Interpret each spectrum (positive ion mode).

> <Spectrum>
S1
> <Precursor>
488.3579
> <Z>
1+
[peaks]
x=57.070 y=56 (C4H9+)
x=74.096 y=39
x=87.044 y=7 (C4H7O2+)
x=89.060 y=100
x=93.070 y=6 (C7H9+)
x=97.065 y=13 (C6H9O+)
x=99.044 y=11 (C5H7O2+)
x=109.065 y=7 (C7H9O+)
x=111.081 y=6 (C7H11O+)
x=121.065 y=49 (C8H9O+)
x=123.081 y=11 (C8H11O+)
x=130.159 y=54
x=133.086 y=63
x=147.081 y=12 (C10H11O+)
x=165.091 y=40 (C10H13O2+)
x=177.112 y=19
x=209.117 y=17 (C12H17O3+)
x=233.190 y=27 (C16H25O+)
x=277.216 y=35
x=321.243 y=6
x=359.207 y=61 (C18H31O7+)
x=471.331 y=56 (C26H47O7+ (NH3 lost))
ID: The ion is C26H50NO7+. Class: Benzene and substituted derivatives. Estimated probability 1.00. tR 5.8 min.

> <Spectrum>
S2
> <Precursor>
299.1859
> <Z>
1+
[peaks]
x=83.086 y=31 (C6H11+)
x=107.086 y=29 (C8H11+)
x=109.065 y=18 (C7H9O+)
x=109.101 y=93 (C8H13+)
x=111.044 y=27 (C6H7O2+)
x=125.096 y=57 (C8H13O+)
x=127.075 y=31 (C7H11O2+)
x=135.080 y=32 (C9H11O+)
x=137.096 y=77 (C9H13O+)
x=143.107 y=24 (C8H15O2+)
x=153.091 y=26 (C9H13O2+)
x=155.107 y=54 (C9H15O2+)
x=160.084 y=37
x=175.148 y=18 (C13H19+)
x=193.159 y=37 (C13H21O+)
x=217.159 y=30 (C15H21O+ (CH6O4 lost))
x=235.169 y=67 (C15H23O2+ (CH2O2 + H2O lost))
x=245.154 y=100 (C16H21O2+ (3 H2O lost))
x=253.180 y=71 (C15H25O3+ (CH2O2 lost))
x=263.164 y=44 (C16H23O3+ (2 H2O lost))
x=281.175 y=79 (C16H25O4+ (H2O lost))
x=299.187 y=34 (C16H27O5+ precursor)
ID: The ion is C16H27O5+. Estimated probability 0.99. tR 5.3 min.

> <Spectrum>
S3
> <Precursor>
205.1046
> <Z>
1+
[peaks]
x=87.044 y=18
x=107.086 y=4 (C8H11+ (C5H6S lost))
x=119.086 y=6 (C9H11+ (C4H6S lost))
x=121.101 y=4 (C9H13+ (C4H4S lost))
x=131.085 y=4 (C10H11+ (C3H6S lost))
x=135.117 y=4 (C10H15+ (C3H2S lost))
x=145.101 y=10 (C11H13+ (C2H4S lost))
x=147.117 y=5 (C11H15+ (C2H2S lost))
x=149.023 y=4
x=157.101 y=5 (C12H13+ (CH4S lost))
x=159.117 y=10 (C12H15+ (CH2S lost))
x=162.050 y=5
x=163.058 y=77 (C10H11S+ (C3H6 lost))
x=163.112 y=9
x=171.117 y=4
x=172.125 y=45 (C13H16+•)
x=176.065 y=17 (C11H12S+•)
x=177.073 y=93 (C11H13S+ (C2H4 lost))
x=177.127 y=5
x=187.111 y=7
x=187.148 y=6
x=205.105 y=100 (C13H17S+ precursor)
ID: The ion is C13H17S+. Estimated probability 0.99. tR 5.8 min.

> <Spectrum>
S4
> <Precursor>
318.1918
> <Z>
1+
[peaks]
x=55.054 y=9 (C4H7+)
x=57.034 y=10 (C3H5O+)
x=69.070 y=12 (C5H9+)
x=71.049 y=18 (C4H7O+)
x=74.096 y=10
x=83.086 y=18 (C6H11+)
x=85.065 y=7 (C5H9O+)
x=93.070 y=9 (C7H9+)
x=97.065 y=52 (C6H9O+)
x=99.044 y=10 (C5H7O2+)
x=99.081 y=20 (C6H11O+)
x=101.060 y=9 (C5H9O2+)
x=107.086 y=9 (C8H11+)
x=111.081 y=40 (C7H11O+)
x=113.060 y=100 (C6H9O2+)
x=115.076 y=9 (C6H11O2+)
x=121.101 y=8 (C9H13+)
x=125.096 y=20 (C8H13O+)
x=127.075 y=14 (C7H11O2+)
x=153.091 y=12 (C9H13O2+)
x=171.102 y=11 (C9H15O3+)
x=195.138 y=9 (C12H19O2+)
ID: The ion is C15H28NO6+. Estimated probability 0.99. tR 5.4 min.

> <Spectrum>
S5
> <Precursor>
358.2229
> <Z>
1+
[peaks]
x=74.096 y=72
x=95.086 y=11 (C7H11+)
x=97.065 y=100 (C6H9O+)
x=99.044 y=19 (C5H7O2+)
x=101.060 y=20 (C5H9O2+)
x=109.065 y=27 (C7H9O+)
x=109.101 y=20 (C8H13+)
x=111.044 y=23 (C6H7O2+)
x=111.081 y=28 (C7H11O+)
x=113.060 y=19 (C6H9O2+)
x=115.076 y=83 (C6H11O2+)
x=123.080 y=29 (C8H11O+)
x=125.060 y=44 (C7H9O2+)
x=137.096 y=16 (C9H13O+)
x=139.075 y=31 (C8H11O2+)
x=143.070 y=18 (C7H11O3+)
x=165.091 y=20 (C10H13O2+)
x=169.086 y=40 (C9H13O3+)
x=197.117 y=13 (C11H17O3+)
x=305.175 y=13 (C18H25O4+ (2 H2O + NH3 lost))
x=323.186 y=22 (C18H27O5+ (H2O + NH3 lost))
x=341.197 y=14 (C18H29O6+ (NH3 lost))
ID: The ion is C18H32NO6+. Estimated probability 0.97. tR 5.4 min.

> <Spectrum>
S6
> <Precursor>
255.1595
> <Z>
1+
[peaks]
x=95.086 y=37 (C7H11+)
x=97.065 y=58 (C6H9O+)
x=99.044 y=100 (C5H7O2+)
x=101.060 y=22 (C5H9O2+)
x=107.086 y=14 (C8H11+)
x=109.065 y=12 (C7H9O+)
x=109.101 y=18 (C8H13+)
x=111.081 y=12 (C7H11O+)
x=113.060 y=11 (C6H9O2+)
x=115.076 y=10 (C6H11O2+)
x=119.086 y=14 (C9H11+)
x=121.101 y=20 (C9H13+)
x=123.081 y=41 (C8H11O+)
x=137.096 y=38 (C9H13O+)
x=139.075 y=13 (C8H11O2+)
x=141.091 y=11 (C8H13O2+)
x=159.117 y=13 (C12H15+ (C2H8O4 lost))
x=177.128 y=11 (C12H17O+ (C2H6O3 lost))
x=179.106 y=10 (C11H15O2+ (C3H8O2 lost))
x=219.139 y=11 (C14H19O2+ (2 H2O lost))
x=237.148 y=15 (C14H21O3+ (H2O lost))
x=255.157 y=14 (C14H23O4+ precursor)
ID: The ion is C14H23O4+. Estimated probability 0.99. tR 5.7 min.

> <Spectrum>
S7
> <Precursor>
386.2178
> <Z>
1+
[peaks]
x=74.096 y=100
x=95.086 y=29 (C7H11+)
x=97.065 y=29 (C6H9O+)
x=99.044 y=13 (C5H7O2+)
x=109.065 y=33 (C7H9O+)
x=109.102 y=14 (C8H13+)
x=111.044 y=31 (C6H7O2+)
x=111.081 y=11 (C7H11O+)
x=113.060 y=13 (C6H9O2+)
x=123.080 y=36 (C8H11O+)
x=125.060 y=24 (C7H9O2+)
x=130.159 y=29
x=137.096 y=20 (C9H13O+)
x=147.081 y=11 (C10H11O+)
x=165.091 y=21 (C10H13O2+)
x=169.086 y=21 (C9H13O3+)
x=179.106 y=12 (C11H15O2+)
x=183.102 y=11 (C10H15O3+)
x=323.186 y=15 (C18H27O5+ (CH5NO2 lost))
x=333.169 y=13 (C19H25O5+ (2 H2O + NH3 lost))
x=351.180 y=28 (C19H27O6+ (H2O + NH3 lost))
x=369.192 y=39 (C19H29O7+ (NH3 lost))
ID: Tentative composition C19H32NO7+. Estimated probability 0.84. tR 5.4 min.

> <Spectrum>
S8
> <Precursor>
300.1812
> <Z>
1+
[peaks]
x=74.096 y=11
x=95.086 y=29 (C7H11+)
x=97.065 y=100 (C6H9O+)
x=99.044 y=23 (C5H7O2+)
x=101.060 y=14 (C5H9O2+)
x=109.065 y=14 (C7H9O+)
x=109.101 y=13 (C8H13+)
x=111.044 y=44 (C6H7O2+)
x=121.101 y=14 (C9H13+)
x=123.081 y=48 (C8H11O+)
x=125.060 y=26 (C7H9O2+)
x=137.096 y=25 (C9H13O+)
x=147.081 y=11 (C10H11O+)
x=165.091 y=24 (C10H13O2+)
x=167.070 y=14 (C9H11O3+)
x=177.127 y=10 (C12H17O+)
x=179.106 y=11 (C11H15O2+)
x=187.112 y=10 (C13H15O+)
x=205.122 y=20 (C13H17O2+ (C2H9NO3 lost))
x=223.133 y=35 (C13H19O3+ (C2H7NO2 lost))
x=265.144 y=20 (C15H21O4+ (H2O + NH3 lost))
x=283.153 y=66 (C15H23O5+ (NH3 lost))
ID: The ion is C15H26NO5+. Estimated probability 0.97. tR 5.5 min.

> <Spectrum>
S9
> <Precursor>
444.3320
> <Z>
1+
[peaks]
x=57.070 y=47 (C4H9+)
x=74.096 y=21
x=89.060 y=76
x=93.070 y=6 (C7H9+)
x=97.065 y=12 (C6H9O+)
x=99.044 y=9 (C5H7O2+)
x=109.065 y=8 (C7H9O+)
x=111.044 y=6 (C6H7O2+)
x=113.060 y=6 (C6H9O2+)
x=121.065 y=63 (C8H9O+)
x=123.081 y=11 (C8H11O+)
x=130.159 y=12
x=133.086 y=54
x=147.080 y=10 (C10H11O+)
x=165.091 y=43 (C10H13O2+)
x=169.086 y=7 (C9H13O3+)
x=177.112 y=8
x=209.117 y=17 (C12H17O3+)
x=233.190 y=18 (C16H25O+)
x=277.217 y=16
x=315.181 y=100 (C16H27O6+)
x=427.305 y=41 (C24H43O6+ (NH3 lost))
ID: The ion is C24H46NO6+. Class: Benzene and substituted derivatives. Estimated probability 1.00. tR 5.8 min.

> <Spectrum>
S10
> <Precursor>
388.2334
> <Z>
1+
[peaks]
x=57.034 y=23 (C3H5O+)
x=59.049 y=14 (C3H7O+)
x=74.096 y=88
x=95.086 y=17 (C7H11+)
x=97.065 y=82 (C6H9O+)
x=99.044 y=19 (C5H7O2+)
x=99.081 y=54 (C6H11O+)
x=101.060 y=35 (C5H9O2+)
x=109.065 y=38 (C7H9O+)
x=111.044 y=19 (C6H7O2+)
x=111.081 y=27 (C7H11O+)
x=113.060 y=48 (C6H9O2+)
x=115.076 y=76 (C6H11O2+)
x=123.081 y=25 (C8H11O+)
x=125.060 y=40 (C7H9O2+)
x=125.096 y=14 (C8H13O+)
x=127.075 y=100 (C7H11O2+)
x=130.159 y=25
x=141.091 y=14 (C8H13O2+)
x=169.086 y=40 (C9H13O3+)
x=371.206 y=47 (C19H31O7+ (NH3 lost))
x=388.232 y=24 (C19H34NO7+ precursor)
ID: The ion is C19H34NO7+. Estimated probability 0.98. tR 5.5 min.

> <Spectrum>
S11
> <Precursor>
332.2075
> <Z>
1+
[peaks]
x=55.054 y=4
x=59.049 y=7 (C3H7O+)
x=67.054 y=8 (C5H7+)
x=69.070 y=3
x=74.096 y=20
x=95.086 y=68 (C7H11+)
x=97.065 y=100 (C6H9O+)
x=99.044 y=26 (C5H7O2+)
x=99.081 y=8 (C6H11O+)
x=101.060 y=42 (C5H9O2+)
x=109.101 y=20 (C8H13+)
x=111.080 y=5 (C7H11O+)
x=113.060 y=4 (C6H9O2+)
x=115.076 y=6 (C6H11O2+)
x=121.101 y=5 (C9H13+)
x=123.081 y=38 (C8H11O+)
x=127.075 y=4
x=137.096 y=20 (C9H13O+)
x=141.091 y=6 (C8H13O2+)
x=157.086 y=8 (C8H13O3+)
x=179.107 y=5 (C11H15O2+)
x=255.159 y=7 (C14H23O4+ (C2H7NO2 lost))
ID: The ion is C16H30NO6+. Estimated probability 0.97. tR 5.7 min.

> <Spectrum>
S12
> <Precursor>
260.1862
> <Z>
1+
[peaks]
x=69.070 y=30 (C5H9+)
x=85.065 y=16 (C5H9O+)
x=95.086 y=9 (C7H11+)
x=97.065 y=50 (C6H9O+)
x=101.060 y=7 (C5H9O2+)
x=107.086 y=12 (C8H11+)
x=109.101 y=12 (C8H13+)
x=111.081 y=24 (C7H11O+)
x=113.060 y=32 (C6H9O2+)
x=119.085 y=7 (C9H11+)
x=121.101 y=23 (C9H13+)
x=123.080 y=8 (C8H11O+)
x=123.117 y=19 (C9H15+)
x=125.096 y=21 (C8H13O+)
x=129.091 y=35 (C7H13O2+)
x=137.096 y=7 (C9H13O+)
x=151.148 y=10 (C11H19+)
x=161.133 y=24 (C12H17+ (CH9NO4 lost))
x=179.143 y=90 (C12H19O+ (CH7NO3 lost))
x=197.153 y=57 (C12H21O2+ (CH5NO2 lost))
x=207.138 y=13 (C13H19O2+ (2 H2O + NH3 lost))
x=243.159 y=100 (C13H23O4+ (NH3 lost))
ID: The ion is C13H26NO4+. Estimated probability 1.00. tR 5.3 min.

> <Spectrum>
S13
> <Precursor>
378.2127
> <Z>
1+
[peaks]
x=55.054 y=20 (C4H7+)
x=57.034 y=14 (C3H5O+)
x=59.049 y=17 (C3H7O+)
x=69.070 y=11 (C5H9+)
x=71.049 y=15 (C4H7O+)
x=73.065 y=10 (C4H9O+)
x=74.096 y=59
x=83.049 y=11 (C5H7O+)
x=85.029 y=11 (C4H5O2+)
x=95.050 y=12 (C6H7O+)
x=95.086 y=23 (C7H11+)
x=97.065 y=99 (C6H9O+)
x=99.044 y=100 (C5H7O2+)
x=101.060 y=35 (C5H9O2+)
x=111.081 y=19 (C7H11O+)
x=113.060 y=45 (C6H9O2+)
x=115.076 y=24 (C6H11O2+)
x=123.081 y=26 (C8H11O+)
x=125.060 y=18 (C7H9O2+)
x=130.159 y=14
x=131.070 y=18 (C6H11O3+)
x=157.086 y=25 (C8H13O3+)
ID: The ion is C17H32NO8+. Estimated probability 0.91. tR 5.5 min.

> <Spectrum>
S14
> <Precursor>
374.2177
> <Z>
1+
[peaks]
x=74.096 y=100
x=93.070 y=11 (C7H9+)
x=95.086 y=15 (C7H11+)
x=97.065 y=43 (C6H9O+)
x=99.044 y=31 (C5H7O2+)
x=101.060 y=23 (C5H9O2+)
x=109.065 y=25 (C7H9O+)
x=109.101 y=12 (C8H13+)
x=111.044 y=15 (C6H7O2+)
x=111.081 y=26 (C7H11O+)
x=113.060 y=32 (C6H9O2+)
x=115.076 y=15 (C6H11O2+)
x=123.081 y=36 (C8H11O+)
x=125.060 y=12 (C7H9O2+)
x=125.096 y=10 (C8H13O+)
x=127.075 y=12 (C7H11O2+)
x=137.096 y=11 (C9H13O+)
x=139.075 y=10 (C8H11O2+)
x=153.091 y=16 (C9H13O2+)
x=157.086 y=11 (C8H13O3+)
x=169.086 y=17 (C9H13O3+)
x=339.180 y=11 (C18H27O6+ (H2O + NH3 lost))
ID: The ion is C18H32NO7+. Estimated probability 0.93. tR 5.4 min.

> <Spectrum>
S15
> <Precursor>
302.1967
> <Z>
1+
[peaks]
x=57.034 y=8 (C3H5O+)
x=59.049 y=13 (C3H7O+)
x=69.070 y=9 (C5H9+)
x=81.070 y=8 (C6H9+)
x=95.086 y=15 (C7H11+)
x=97.065 y=64 (C6H9O+)
x=99.044 y=100 (C5H7O2+)
x=99.081 y=23 (C6H11O+)
x=101.060 y=57 (C5H9O2+)
x=107.086 y=23 (C8H11+)
x=109.065 y=13 (C7H9O+)
x=111.081 y=6 (C7H11O+)
x=113.060 y=28 (C6H9O2+)
x=115.076 y=12 (C6H11O2+)
x=123.081 y=20 (C8H11O+)
x=125.096 y=30 (C8H13O+)
x=127.075 y=48 (C7H11O2+)
x=149.096 y=8 (C10H13O+)
x=157.086 y=36 (C8H13O3+)
x=167.107 y=54 (C10H15O2+)
x=285.170 y=20 (C15H25O5+ (NH3 lost))
x=302.196 y=8 (C15H28NO5+ precursor)
ID: The ion is C15H28NO5+. Estimated probability 0.98. tR 5.6 min.

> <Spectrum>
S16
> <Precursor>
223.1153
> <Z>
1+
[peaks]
x=73.065 y=5 (C4H9O+)
x=148.034 y=3
x=151.058 y=19 (C9H11S+ (C4H8O lost))
x=157.101 y=6 (C12H13+ (CH6OS lost))
x=162.050 y=5
x=163.057 y=100 (C10H11S+ (C3H8O lost))
x=171.117 y=3
x=172.124 y=46 (C13H16+•)
x=176.065 y=12 (C11H12S+•)
x=177.073 y=65 (C11H13S+ (C2H6O lost))
x=190.081 y=2
x=205.104 y=28 (C13H17S+ (H2O lost))
x=223.115 y=100 (C13H19OS+ precursor)
ID: The ion is C13H19OS+. Class: Thiophenols. Estimated probability 1.00. tR 5.8 min.

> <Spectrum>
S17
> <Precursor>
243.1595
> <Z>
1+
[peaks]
x=69.070 y=36 (C5H9+)
x=85.065 y=5 (C5H9O+)
x=95.086 y=13 (C7H11+)
x=97.065 y=11 (C6H9O+)
x=105.070 y=5 (C8H9+)
x=107.086 y=9 (C8H11+)
x=109.101 y=11 (C8H13+)
x=111.081 y=6 (C7H11O+)
x=113.060 y=32 (C6H9O2+)
x=119.086 y=11 (C9H11+)
x=121.101 y=33 (C9H13+)
x=123.081 y=7 (C8H11O+)
x=123.117 y=20 (C9H15+)
x=125.096 y=4
x=129.091 y=10
x=137.096 y=7 (C9H13O+)
x=151.148 y=14 (C11H19+ (C2H4O4 lost))
x=161.132 y=37 (C12H17+ (CH6O4 lost))
x=179.143 y=100 (C12H19O+ (CH2O2 + H2O lost))
x=197.153 y=40 (C12H21O2+ (CH2O2 lost))
x=207.138 y=11 (C13H19O2+ (2 H2O lost))
x=243.159 y=18 (C13H23O4+ precursor)
ID: Level 3: related to FA 12:2;O2, with +CH2 (+14.0157 Da). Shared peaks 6, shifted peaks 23. So [M+H]+ of C13H22O4. The link is tentative. Co-elutes with S12, which gives this ion as a fragment: possibly formed in the source. tR 5.3 min.

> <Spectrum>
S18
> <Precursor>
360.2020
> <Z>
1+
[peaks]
x=74.096 y=27
x=81.070 y=19 (C6H9+)
x=95.086 y=44 (C7H11+)
x=97.065 y=100 (C6H9O+)
x=99.044 y=69 (C5H7O2+)
x=99.081 y=24 (C6H11O+)
x=101.060 y=31 (C5H9O2+)
x=109.065 y=49 (C7H9O+)
x=109.101 y=23 (C8H13+)
x=111.044 y=17 (C6H7O2+)
x=113.060 y=20 (C6H9O2+)
x=115.076 y=28 (C6H11O2+)
x=121.101 y=21 (C9H13+)
x=123.080 y=61 (C8H11O+)
x=125.060 y=32 (C7H9O2+)
x=137.096 y=33 (C9H13O+)
x=143.070 y=14 (C7H11O3+)
x=155.107 y=14 (C9H15O2+)
x=157.086 y=18 (C8H13O3+)
x=165.091 y=24 (C10H13O2+)
x=169.086 y=14 (C9H13O3+)
x=343.176 y=12 (C17H27O7+ (NH3 lost))
ID: The ion is C17H30NO7+. Estimated probability 0.92. tR 5.8 min.

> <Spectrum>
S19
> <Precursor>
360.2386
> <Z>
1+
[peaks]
x=69.070 y=13 (C5H9+)
x=74.096 y=43
x=95.086 y=25 (C7H11+)
x=97.065 y=77 (C6H9O+)
x=99.044 y=100 (C5H7O2+)
x=99.081 y=13 (C6H11O+)
x=101.060 y=44 (C5H9O2+)
x=107.086 y=13 (C8H11+)
x=109.065 y=18 (C7H9O+)
x=109.101 y=18 (C8H13+)
x=111.081 y=40 (C7H11O+)
x=113.060 y=65 (C6H9O2+)
x=115.075 y=27 (C6H11O2+)
x=121.101 y=41 (C9H13+)
x=123.081 y=90 (C8H11O+)
x=127.075 y=19 (C7H11O2+)
x=137.096 y=17 (C9H13O+)
x=149.096 y=20 (C10H13O+)
x=157.086 y=45 (C8H13O3+)
x=167.107 y=24 (C10H15O2+)
x=225.149 y=12 (C13H21O3+)
x=325.201 y=23 (C18H29O5+ (H2O + NH3 lost))
ID: The ion is C18H34NO6+. Estimated probability 0.93. tR 5.3 min.

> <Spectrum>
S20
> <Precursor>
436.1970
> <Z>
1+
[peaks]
x=71.049 y=6 (C4H7O+)
x=74.096 y=31
x=95.049 y=6 (C6H7O+)
x=95.086 y=9 (C7H11+)
x=97.065 y=29 (C6H9O+)
x=99.044 y=24 (C5H7O2+)
x=101.060 y=10 (C5H9O2+)
x=109.065 y=11 (C7H9O+)
x=111.044 y=7 (C6H7O2+)
x=111.081 y=10 (C7H11O+)
x=113.060 y=18 (C6H9O2+)
x=115.075 y=12 (C6H11O2+)
x=119.049 y=100 (C8H7O+)
x=123.081 y=17 (C8H11O+)
x=125.059 y=6 (C7H9O2+)
x=127.075 y=6 (C7H11O2+)
x=130.159 y=23
x=157.086 y=6 (C8H13O3+)
x=265.107 y=8 (C14H17O5+)
x=283.118 y=8 (C14H19O6+)
x=401.197 y=7
x=419.211 y=6
ID: The ion is C22H30NO8+. Estimated probability 0.93. tR 5.3 min.

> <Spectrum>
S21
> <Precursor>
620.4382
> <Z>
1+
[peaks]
x=57.070 y=53 (C4H9+)
x=74.096 y=12
x=87.044 y=15 (C4H7O2+)
x=89.060 y=100 (C4H9O2+)
x=97.065 y=10 (C6H9O+)
x=99.044 y=6 (C5H7O2+)
x=121.065 y=22 (C8H9O+)
x=123.081 y=9 (C8H11O+)
x=130.159 y=26
x=131.070 y=6 (C6H11O3+)
x=133.086 y=62 (C6H13O3+)
x=147.081 y=11 (C10H11O+)
x=165.091 y=15 (C10H13O2+)
x=177.112 y=22 (C8H17O4+)
x=191.107 y=6 (C12H15O2+)
x=209.118 y=6 (C12H17O3+)
x=233.190 y=25 (C16H25O+)
x=277.217 y=32 (C18H29O2+)
x=321.244 y=7 (C20H33O3+)
x=491.285 y=8 (C24H43O10+)
x=603.409 y=19 (C32H59O10+ (NH3 lost))
x=620.437 y=19 (C32H62NO10+ precursor)
ID: The ion is C32H62NO10+. Estimated probability 1.00. tR 5.5 min.

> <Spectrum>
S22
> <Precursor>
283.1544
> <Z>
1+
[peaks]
x=95.086 y=61 (C7H11+)
x=97.065 y=61 (C6H9O+)
x=99.044 y=42 (C5H7O2+)
x=101.060 y=23 (C5H9O2+)
x=109.065 y=21 (C7H9O+)
x=109.101 y=28 (C8H13+)
x=111.044 y=35 (C6H7O2+)
x=113.060 y=9 (C6H9O2+)
x=115.075 y=9 (C6H11O2+)
x=119.049 y=79 (C8H7O+)
x=119.086 y=16 (C9H11+)
x=121.101 y=13 (C9H13+)
x=123.080 y=100 (C8H11O+)
x=125.060 y=57 (C7H9O2+)
x=137.096 y=34 (C9H13O+)
x=147.080 y=21 (C10H11O+)
x=165.091 y=30 (C10H13O2+)
x=167.070 y=9 (C9H11O3+)
x=179.107 y=13 (C11H15O2+)
x=205.122 y=10 (C13H17O2+ (C2H6O3 lost))
x=265.143 y=10 (C15H21O4+ (H2O lost))
x=283.154 y=23 (C15H23O5+ precursor)
ID: The ion is C15H23O5+. Estimated probability 1.00. tR 5.4 min.

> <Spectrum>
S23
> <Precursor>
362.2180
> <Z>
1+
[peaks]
x=57.034 y=16 (C3H5O+)
x=59.049 y=22 (C3H7O+)
x=69.070 y=14 (C5H9+)
x=74.096 y=30
x=85.028 y=15 (C4H5O2+)
x=95.086 y=18 (C7H11+)
x=97.065 y=73 (C6H9O+)
x=99.044 y=53 (C5H7O2+)
x=99.081 y=23 (C6H11O+)
x=101.060 y=44 (C5H9O2+)
x=109.065 y=24 (C7H9O+)
x=111.081 y=23 (C7H11O+)
x=113.060 y=100 (C6H9O2+)
x=115.076 y=17 (C6H11O2+)
x=121.101 y=14 (C9H13+)
x=123.080 y=40 (C8H11O+)
x=125.060 y=13 (C7H9O2+)
x=125.096 y=16 (C8H13O+)
x=127.075 y=19 (C7H11O2+)
x=139.075 y=14 (C8H11O2+)
x=141.091 y=14 (C8H13O2+)
x=167.106 y=16 (C10H15O2+)
ID: The ion is C17H32NO7+. Estimated probability 0.98. tR 5.4 min.

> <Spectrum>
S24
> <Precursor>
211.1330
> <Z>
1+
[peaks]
x=69.070 y=6 (C5H9+)
x=72.081 y=7
x=97.065 y=5 (C6H9O+)
x=107.086 y=11 (C8H11+)
x=109.065 y=5 (C7H9O+)
x=109.101 y=7 (C8H13+)
x=113.060 y=4
x=115.076 y=6 (C6H11O2+ (C6H8O lost))
x=119.086 y=11 (C9H11+ (C3H8O3 lost))
x=121.101 y=5 (C9H13+ (C3H6O3 lost))
x=123.081 y=13 (C8H11O+ (C4H8O2 lost))
x=123.117 y=10 (C9H15+ (C3H4O3 lost))
x=128.951 y=7
x=133.101 y=6 (C10H13+ (C2H6O3 lost))
x=135.080 y=5 (C9H11O+ (C3H8O2 lost))
x=146.962 y=5
x=147.117 y=27 (C11H15+ (CH2O2 + H2O lost))
x=151.112 y=100 (C10H15O+ (C2H4O2 lost))
x=165.127 y=11 (C11H17O+ (CH2O2 lost))
x=175.112 y=12 (C12H15O+ (2 H2O lost))
x=193.122 y=28 (C12H17O2+ (H2O lost))
x=211.132 y=17 (C12H19O3+ precursor)
ID: The ion is C12H19O3+. Estimated probability 1.00. tR 5.3 min.

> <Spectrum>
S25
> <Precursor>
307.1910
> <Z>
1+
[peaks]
x=69.033 y=4 (C4H5O+)
x=97.065 y=3
x=109.065 y=8 (C7H9O+)
x=113.060 y=4 (C6H9O2+)
x=119.086 y=3
x=123.081 y=14 (C8H11O+)
x=127.075 y=5 (C7H11O2+)
x=151.075 y=100 (C9H11O2+)
x=163.075 y=3
x=189.127 y=27 (C13H17O+)
x=207.138 y=43 (C13H19O2+)
x=213.127 y=4
x=231.138 y=3
x=233.118 y=3
x=243.138 y=3
x=249.149 y=6 (C15H21O3+ (C3H6O lost))
x=251.128 y=5 (C14H19O4+ (C4H8 lost))
x=261.149 y=4
x=271.169 y=3
x=289.144 y=6
x=289.180 y=11 (C18H25O3+ (H2O lost))
x=307.191 y=38 (C18H27O4+ precursor)
ID: The ion is C18H27O4+. Estimated probability 1.00. tR 5.3 min.

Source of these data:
Source given for the study: Cyanobacteria
Mass spectrometer: Q Exactive
Preparation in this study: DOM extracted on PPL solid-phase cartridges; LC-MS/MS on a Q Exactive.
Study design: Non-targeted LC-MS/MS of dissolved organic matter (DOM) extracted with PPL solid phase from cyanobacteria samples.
Extract: PPL solid phase extraction
Material: dissolved organic matter PPL extract
Project: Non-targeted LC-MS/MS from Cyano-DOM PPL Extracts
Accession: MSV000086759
